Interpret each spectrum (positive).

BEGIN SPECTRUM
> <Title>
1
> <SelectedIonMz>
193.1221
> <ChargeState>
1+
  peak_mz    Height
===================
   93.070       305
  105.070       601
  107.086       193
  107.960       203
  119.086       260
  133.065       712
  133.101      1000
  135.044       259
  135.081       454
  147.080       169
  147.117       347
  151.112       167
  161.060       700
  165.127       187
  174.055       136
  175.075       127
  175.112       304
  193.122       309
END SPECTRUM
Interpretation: Ion formula C12H17O2+; adduct and structure open. Observed at 2.4 min.
Structure candidates for C12H18O3 [M+H-H2O]+, most likely first: Jasmonic acid, CCC=CCC1C(=O)CCC1CC(=O)O (11%); something else (89%)
Peak assignments: 193.122 C12H17O2+ (precursor); 175.112 C12H15O+ (H2O lost); 165.127 C11H17O+ (CO lost); 151.112 C10H15O+ (C2H2O lost); 147.117 C11H15+ (CH2O2 lost); 147.080 C10H11O+ (C2H6O lost); 135.081 C9H11O+ (C3H6O lost); 135.044 C8H7O2+ (C4H10 lost); 133.101 C10H13+ (C2H4O2 lost); 133.065 C9H9O+ (C3H8O lost); 119.086 C9H11+ (C3H6O2 lost); 107.086 C8H11+ (C4H6O2 lost); 105.070 C8H9+ (C4H8O2 lost); 93.070 C7H9+

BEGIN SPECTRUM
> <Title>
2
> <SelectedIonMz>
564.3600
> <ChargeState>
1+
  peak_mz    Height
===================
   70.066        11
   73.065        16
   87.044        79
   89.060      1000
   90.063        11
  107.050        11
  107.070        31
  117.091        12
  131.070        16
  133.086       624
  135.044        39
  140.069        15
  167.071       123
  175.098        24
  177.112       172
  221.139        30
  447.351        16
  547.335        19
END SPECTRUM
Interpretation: C24H50O13, [M+NH4]+: dodecaethylene glycol or an isomer (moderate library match). OCCOCCOCCOCCOCCOCCOCCOCCOCCOCCOCCOCCO. Observed at 2.4 min.
Peak assignments: 547.335 C24H51O13+ (NH3 lost); 221.139 C10H21O5+; 177.112 C8H17O4+; 133.086 C6H13O3+; 131.070 C6H11O3+; 117.091 C6H13O2+; 89.060 C4H9O2+; 87.044 C4H7O2+; 73.065 C4H9O+

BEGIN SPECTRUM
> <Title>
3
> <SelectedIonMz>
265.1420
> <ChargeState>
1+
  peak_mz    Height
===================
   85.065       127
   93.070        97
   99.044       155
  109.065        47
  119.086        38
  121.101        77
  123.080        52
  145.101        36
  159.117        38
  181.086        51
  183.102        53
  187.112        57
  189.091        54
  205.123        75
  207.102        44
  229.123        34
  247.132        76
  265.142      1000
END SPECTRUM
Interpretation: Unassigned. Observed at 2.4 min.

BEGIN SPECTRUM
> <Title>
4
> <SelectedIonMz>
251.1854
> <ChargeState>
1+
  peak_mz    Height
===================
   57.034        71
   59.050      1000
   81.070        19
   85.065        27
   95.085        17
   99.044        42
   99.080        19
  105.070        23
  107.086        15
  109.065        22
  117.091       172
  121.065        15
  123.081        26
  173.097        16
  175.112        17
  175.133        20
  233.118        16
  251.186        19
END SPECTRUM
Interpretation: Likely formula C12H26O5 ([M+H]+, ion C12H27O5+). Class: Organooxygen compounds. Observed at 2.4 min.
Structure candidates for C12H26O5 [M+H]+, most likely first: Tetrapropylene glycol, CC(O)COC(C)COC(C)COC(C)CO (48%); CC(O)COCC(C)OC(C)COCC(C)O (5%); 1-[2-[2-(2-hydroxypropoxy)propoxy]propoxy]propan-2-ol, CC(O)COCC(C)OCC(C)OCC(C)O (4%); CC(O)COC(C)COCC(C)OCC(C)O (4%); something else (39%)
Peak assignments: 251.186 C12H27O5+ (precursor); 117.091 C6H13O2+; 99.044 C5H7O2+; 59.050 C3H7O+; 57.034 C3H5O+

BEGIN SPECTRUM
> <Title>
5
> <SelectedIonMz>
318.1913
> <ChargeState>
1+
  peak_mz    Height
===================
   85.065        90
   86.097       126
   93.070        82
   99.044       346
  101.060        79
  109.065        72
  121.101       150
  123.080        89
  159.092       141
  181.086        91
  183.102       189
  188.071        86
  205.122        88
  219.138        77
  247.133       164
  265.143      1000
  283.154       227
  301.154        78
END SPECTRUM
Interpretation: Likely formula C15H24O6 ([M+NH4]+, ion C15H28NO6+). Observed at 2.4 min.
Peak assignments: 283.154 C15H23O5+ (H2O + NH3 lost); 265.143 C15H21O4+ (2 H2O + NH3 lost); 247.133 C15H19O3+ (H9NO3 lost); 219.138 C14H19O2+ (CH9NO4 lost); 205.122 C13H17O2+; 183.102 C10H15O3+; 123.080 C8H11O+; 109.065 C7H9O+; 101.060 C5H9O2+; 99.044 C5H7O2+; 93.070 C7H9+; 85.065 C5H9O+

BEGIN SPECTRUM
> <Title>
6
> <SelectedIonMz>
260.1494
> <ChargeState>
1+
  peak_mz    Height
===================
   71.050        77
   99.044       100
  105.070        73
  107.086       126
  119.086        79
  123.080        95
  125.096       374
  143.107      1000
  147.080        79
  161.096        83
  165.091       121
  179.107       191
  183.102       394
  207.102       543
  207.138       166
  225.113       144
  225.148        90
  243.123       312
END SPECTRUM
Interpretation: Ion formula C12H22NO5+; adduct and structure open. Observed at 2.4 min.
Peak assignments: 243.123 C12H19O5+ (NH3 lost); 225.113 C12H17O4+ (H2O + NH3 lost); 207.102 C12H15O3+ (2 H2O + NH3 lost); 183.102 C10H15O3+ (C2H7NO2 lost); 179.107 C11H15O2+ (CH7NO3 lost); 165.091 C10H13O2+ (C2H9NO3 lost); 161.096 C11H13O+ (CH9NO4 lost); 147.080 C10H11O+; 143.107 C8H15O2+; 125.096 C8H13O+; 123.080 C8H11O+; 119.086 C9H11+; 107.086 C8H11+; 105.070 C8H9+; 99.044 C5H7O2+; 71.050 C4H7O+

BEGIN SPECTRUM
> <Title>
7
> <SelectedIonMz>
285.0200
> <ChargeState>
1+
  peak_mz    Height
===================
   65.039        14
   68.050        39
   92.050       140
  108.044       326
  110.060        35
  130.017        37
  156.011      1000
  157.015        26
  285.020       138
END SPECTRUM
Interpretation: Level 2: Sulfachloropyridazine | C10H9ClN4O2S | [M+H]+ | Nc1ccc(S(=O)(=O)Nc2ccc(Cl)nn2)cc1 Ambiguous: Sulfaclozine (Nc1ccc(S(=O)(=O)Nc2cncc(Cl)n2)cc1) fits too. Observed at 2.4 min.
Peak assignments: 285.020 C10H10ClN4O2S+ (precursor); 156.011 C6H6NO2S+; 130.017 C4H5ClN3+; 110.060 C6H8NO+; 108.044 C6H6NO+; 92.050 C6H6N+; 68.050 C4H6N+; 65.039 C5H5+

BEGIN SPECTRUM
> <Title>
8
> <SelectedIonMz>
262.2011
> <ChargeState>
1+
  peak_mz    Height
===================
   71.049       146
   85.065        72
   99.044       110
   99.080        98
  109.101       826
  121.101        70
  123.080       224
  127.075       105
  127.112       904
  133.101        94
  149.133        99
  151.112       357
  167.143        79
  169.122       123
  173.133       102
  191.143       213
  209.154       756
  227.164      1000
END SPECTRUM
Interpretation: Likely formula C13H24O4 ([M+NH4]+, ion C13H28NO4+). Observed at 2.5 min.
Structure candidates for C13H24O4 [M+NH4]+, most likely first: CC(=O)CCC(O)C1(C)CCC(C(C)(C)O)O1 (11%); something else (89%)
Peak assignments: 227.164 C13H23O3+ (H2O + NH3 lost); 209.154 C13H21O2+ (2 H2O + NH3 lost); 191.143 C13H19O+ (H9NO3 lost); 173.133 C13H17+ (H11NO4 lost); 169.122 C10H17O2+ (C3H11NO2 lost); 167.143 C11H19O+ (C2H9NO3 lost); 151.112 C10H15O+; 149.133 C11H17+; 133.101 C10H13+; 127.112 C8H15O+; 127.075 C7H11O2+; 123.080 C8H11O+; 109.101 C8H13+; 99.080 C6H11O+; 99.044 C5H7O2+; 85.065 C5H9O+; 71.049 C4H7O+

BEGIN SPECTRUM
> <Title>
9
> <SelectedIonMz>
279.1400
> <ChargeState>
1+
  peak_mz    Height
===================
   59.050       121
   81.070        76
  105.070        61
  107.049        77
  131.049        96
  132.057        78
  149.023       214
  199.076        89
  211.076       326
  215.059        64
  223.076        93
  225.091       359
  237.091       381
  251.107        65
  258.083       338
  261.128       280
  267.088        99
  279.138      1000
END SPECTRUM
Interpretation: Ion formula C19H19O2+; adduct and structure open. Observed at 2.5 min.
Structure candidates for C19H18O2 [M+H]+, most likely first: Oc1ccc2cc1-c1cc(ccc1O)CCC=CC=CC2 (11%); something else (89%)
Peak assignments: 279.138 C19H19O2+ (precursor); 261.128 C19H17O+ (H2O lost); 251.107 C17H15O2+ (C2H4 lost); 237.091 C16H13O2+ (C3H6 lost); 225.091 C15H13O2+ (C4H6 lost); 223.076 C15H11O2+ (C4H8 lost); 211.076 C14H11O2+ (C5H8 lost); 199.076 C13H11O2+ (C6H8 lost); 132.057 C9H8O+•; 131.049 C9H7O+; 107.049 C7H7O+; 105.070 C8H9+; 81.070 C6H9+; 59.050 C3H7O+

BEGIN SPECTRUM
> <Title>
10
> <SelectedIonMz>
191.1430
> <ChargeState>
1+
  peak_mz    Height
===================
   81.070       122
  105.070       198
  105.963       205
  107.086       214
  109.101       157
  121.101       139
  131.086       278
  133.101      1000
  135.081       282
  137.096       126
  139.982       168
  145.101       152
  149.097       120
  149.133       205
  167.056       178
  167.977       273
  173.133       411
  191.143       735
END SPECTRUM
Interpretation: Ion formula C13H19O+; adduct and structure open. Observed at 2.5 min.
Peak assignments: 191.143 C13H19O+ (precursor); 173.133 C13H17+ (H2O lost); 149.133 C11H17+ (C2H2O lost); 149.097 C10H13O+ (C3H6 lost); 145.101 C11H13+ (C2H6O lost); 137.096 C9H13O+ (C4H6 lost); 135.081 C9H11O+ (C4H8 lost); 133.101 C10H13+ (C3H6O lost); 131.086 C10H11+ (C3H8O lost); 109.101 C8H13+ (C5H6O lost); 107.086 C8H11+ (C5H8O lost); 105.070 C8H9+ (C5H10O lost); 81.070 C6H9+

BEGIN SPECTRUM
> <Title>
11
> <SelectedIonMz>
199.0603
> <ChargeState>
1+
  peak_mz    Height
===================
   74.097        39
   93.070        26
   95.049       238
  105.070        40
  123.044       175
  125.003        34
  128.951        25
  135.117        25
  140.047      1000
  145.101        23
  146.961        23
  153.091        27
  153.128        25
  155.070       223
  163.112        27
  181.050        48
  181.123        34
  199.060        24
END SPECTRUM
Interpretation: Formula C9H10O5, ion [M+H]+. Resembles Syringic acid (COc1cc(C(=O)O)cc(OC)c1O) but not peak for peak; possibly an isomer. Observed at 2.5 min.
Peak assignments: 199.060 C9H11O5+ (precursor); 181.050 C9H9O4+ (H2O lost); 155.070 C8H11O3+ (CO2 lost); 140.047 C7H8O3+•; 123.044 C7H7O2+ (C2H4O3 lost); 95.049 C6H7O+

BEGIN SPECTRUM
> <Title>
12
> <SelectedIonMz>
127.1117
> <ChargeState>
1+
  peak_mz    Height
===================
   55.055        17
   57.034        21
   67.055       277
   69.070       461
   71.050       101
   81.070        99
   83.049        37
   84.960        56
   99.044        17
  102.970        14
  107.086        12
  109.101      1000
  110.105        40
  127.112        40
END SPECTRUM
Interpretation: Ion formula C8H15O+; adduct and structure open. Observed at 2.5 min.
Peak assignments: 127.112 C8H15O+ (precursor); 109.101 C8H13+ (H2O lost); 81.070 C6H9+ (C2H6O lost); 71.050 C4H7O+ (C4H8 lost); 69.070 C5H9+ (C3H6O lost); 67.055 C5H7+ (C3H8O lost)

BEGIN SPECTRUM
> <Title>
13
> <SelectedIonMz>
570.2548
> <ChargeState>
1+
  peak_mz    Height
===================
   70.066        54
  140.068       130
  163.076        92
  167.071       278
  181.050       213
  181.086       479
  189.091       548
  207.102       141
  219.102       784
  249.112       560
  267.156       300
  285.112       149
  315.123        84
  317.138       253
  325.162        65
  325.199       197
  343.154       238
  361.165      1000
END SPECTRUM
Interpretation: Likely formula C27H36O12 ([M+NH4]+, ion C27H40NO12+). Observed at 2.5 min.
Peak assignments: 361.165 C20H25O6+; 343.154 C20H23O5+; 317.138 C18H21O5+; 315.123 C18H19O5+; 285.112 C17H17O4+; 249.112 C14H17O4+; 219.102 C13H15O3+; 207.102 C12H15O3+; 189.091 C12H13O2+; 181.086 C10H13O3+; 181.050 C9H9O4+; 167.071 C9H11O3+; 163.076 C10H11O2+

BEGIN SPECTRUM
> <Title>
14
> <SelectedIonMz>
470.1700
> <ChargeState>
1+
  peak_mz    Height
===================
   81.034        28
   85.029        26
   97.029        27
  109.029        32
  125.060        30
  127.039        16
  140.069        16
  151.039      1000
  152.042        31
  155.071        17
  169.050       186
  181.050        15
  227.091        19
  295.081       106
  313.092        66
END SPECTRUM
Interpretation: Unknown. Observed at 2.5 min.

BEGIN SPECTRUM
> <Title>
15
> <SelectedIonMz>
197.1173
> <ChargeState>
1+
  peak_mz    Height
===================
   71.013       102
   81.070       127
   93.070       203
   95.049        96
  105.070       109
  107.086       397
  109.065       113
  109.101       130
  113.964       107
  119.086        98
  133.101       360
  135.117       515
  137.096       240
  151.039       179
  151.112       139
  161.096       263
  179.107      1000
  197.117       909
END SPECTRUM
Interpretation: Level 3: C11H16O3 | [M+H]+ | Loliolide or isomer | CC1(C)CC(O)CC2(C)OC(=O)C=C12. Belongs to Organoheterocyclic compounds / Benzofurans. Observed at 2.6 min.
Peak assignments: 197.117 C11H17O3+ (precursor); 179.107 C11H15O2+ (H2O lost); 161.096 C11H13O+ (2 H2O lost); 151.112 C10H15O+ (CH2O2 lost); 137.096 C9H13O+ (C2H4O2 lost); 135.117 C10H15+ (CH2O3 lost); 133.101 C10H13+ (CH2O2 + H2O lost); 119.086 C9H11+ (C2H6O3 lost); 109.101 C8H13+ (C3H4O3 lost); 109.065 C7H9O+ (C4H8O2 lost); 107.086 C8H11+ (C3H6O3 lost); 105.070 C8H9+ (C3H8O3 lost); 95.049 C6H7O+; 93.070 C7H9+; 81.070 C6H9+

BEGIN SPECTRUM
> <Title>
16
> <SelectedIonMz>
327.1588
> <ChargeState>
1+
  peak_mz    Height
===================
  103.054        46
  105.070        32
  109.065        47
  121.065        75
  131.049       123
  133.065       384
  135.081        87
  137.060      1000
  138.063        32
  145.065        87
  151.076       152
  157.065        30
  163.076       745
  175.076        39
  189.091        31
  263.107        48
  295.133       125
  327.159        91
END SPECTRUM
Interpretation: Ion formula C20H23O4+; adduct and structure open. Observed at 2.6 min.
Peak assignments: 327.159 C20H23O4+ (precursor); 295.133 C19H19O3+ (CH4O lost); 263.107 C18H15O2+ (C2H8O2 lost); 163.076 C10H11O2+; 151.076 C9H11O2+; 145.065 C10H9O+; 137.060 C8H9O2+; 135.081 C9H11O+; 133.065 C9H9O+; 131.049 C9H7O+; 121.065 C8H9O+; 109.065 C7H9O+; 103.054 C8H7+

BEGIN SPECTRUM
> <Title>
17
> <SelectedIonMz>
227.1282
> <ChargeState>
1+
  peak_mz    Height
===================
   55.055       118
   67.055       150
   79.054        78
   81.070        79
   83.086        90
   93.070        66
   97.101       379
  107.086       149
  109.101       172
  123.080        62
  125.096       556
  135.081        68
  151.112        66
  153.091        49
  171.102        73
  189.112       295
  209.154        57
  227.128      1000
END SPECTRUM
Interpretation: Ion formula C12H19O4+; adduct and structure open. Observed at 2.6 min.
Peak assignments: 227.128 C12H19O4+ (precursor); 189.112 C9H17O4+ (C3H2 lost); 171.102 C9H15O3+ (C3H4O lost); 153.091 C9H13O2+ (C3H6O2 lost); 151.112 C10H15O+ (C2H4O3 lost); 135.081 C9H11O+ (C3H8O3 lost); 125.096 C8H13O+; 123.080 C8H11O+; 109.101 C8H13+; 107.086 C8H11+; 97.101 C7H13+; 93.070 C7H9+; 83.086 C6H11+; 81.070 C6H9+; 79.054 C6H7+; 67.055 C5H7+; 55.055 C4H7+

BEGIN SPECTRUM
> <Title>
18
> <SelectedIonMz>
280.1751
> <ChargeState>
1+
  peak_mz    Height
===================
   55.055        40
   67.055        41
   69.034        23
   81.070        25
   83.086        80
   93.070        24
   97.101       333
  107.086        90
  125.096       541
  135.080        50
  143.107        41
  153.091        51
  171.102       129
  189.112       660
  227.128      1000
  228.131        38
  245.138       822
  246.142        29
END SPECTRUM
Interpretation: Likely formula C12H22O6 ([M+NH4]+, ion C12H26NO6+). Observed at 2.6 min.
Peak assignments: 245.138 C12H21O5+ (H2O + NH3 lost); 227.128 C12H19O4+ (2 H2O + NH3 lost); 189.112 C9H17O4+ (C3H9NO2 lost); 171.102 C9H15O3+; 153.091 C9H13O2+; 143.107 C8H15O2+; 135.080 C9H11O+; 125.096 C8H13O+; 107.086 C8H11+; 97.101 C7H13+; 83.086 C6H11+; 67.055 C5H7+; 55.055 C4H7+

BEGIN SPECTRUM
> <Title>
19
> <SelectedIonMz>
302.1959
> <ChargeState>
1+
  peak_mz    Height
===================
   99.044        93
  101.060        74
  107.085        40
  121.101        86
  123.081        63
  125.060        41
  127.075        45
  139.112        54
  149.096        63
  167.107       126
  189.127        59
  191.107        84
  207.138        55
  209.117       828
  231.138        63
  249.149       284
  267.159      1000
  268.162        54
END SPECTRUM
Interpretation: Ion formula C15H28NO5+; adduct and structure open. Observed at 2.6 min.
Peak assignments: 267.159 C15H23O4+ (H2O + NH3 lost); 249.149 C15H21O3+ (2 H2O + NH3 lost); 231.138 C15H19O2+ (H9NO3 lost); 209.117 C12H17O3+ (C3H11NO2 lost); 207.138 C13H19O2+ (C2H9NO3 lost); 191.107 C12H15O2+; 189.127 C13H17O+; 167.107 C10H15O2+; 149.096 C10H13O+; 139.112 C9H15O+; 127.075 C7H11O2+; 125.060 C7H9O2+; 123.081 C8H11O+; 107.085 C8H11+; 101.060 C5H9O2+; 99.044 C5H7O2+

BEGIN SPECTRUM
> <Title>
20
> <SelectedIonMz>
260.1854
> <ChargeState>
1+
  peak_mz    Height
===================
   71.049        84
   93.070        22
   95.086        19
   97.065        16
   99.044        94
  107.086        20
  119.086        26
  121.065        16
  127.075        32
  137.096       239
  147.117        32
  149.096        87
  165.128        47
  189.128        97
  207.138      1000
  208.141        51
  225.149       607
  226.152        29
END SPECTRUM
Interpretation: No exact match. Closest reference: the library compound, CC(C)(O)C1CC=C(CCO)C(O)C1 ([M+NH4]+ 218.1751), shifted by +42.0106 (+C2H2O). 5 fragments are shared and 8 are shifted. Formula C13H22O4, [M+NH4]+. Treat the relationship as a lead only. Observed at 2.7 min.
Peak assignments: 225.149 C13H21O3+ (H2O + NH3 lost); 207.138 C13H19O2+ (2 H2O + NH3 lost); 189.128 C13H17O+ (H9NO3 lost); 165.128 C11H17O+ (C2H9NO3 lost); 149.096 C10H13O+; 147.117 C11H15+; 137.096 C9H13O+; 121.065 C8H9O+; 119.086 C9H11+; 107.086 C8H11+; 97.065 C6H9O+; 95.086 C7H11+; 93.070 C7H9+

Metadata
Organism or sample type: Homo sapiens
Acquired on: Q Exactive
Extract: ethanol-water (9:1)
Clinical group: healthy
Material: vagina
Method: C18 positive ESI, Q Exactive
Dataset: Amerindians UrbanizationGradient
Tags: feces, urine, skin, urban
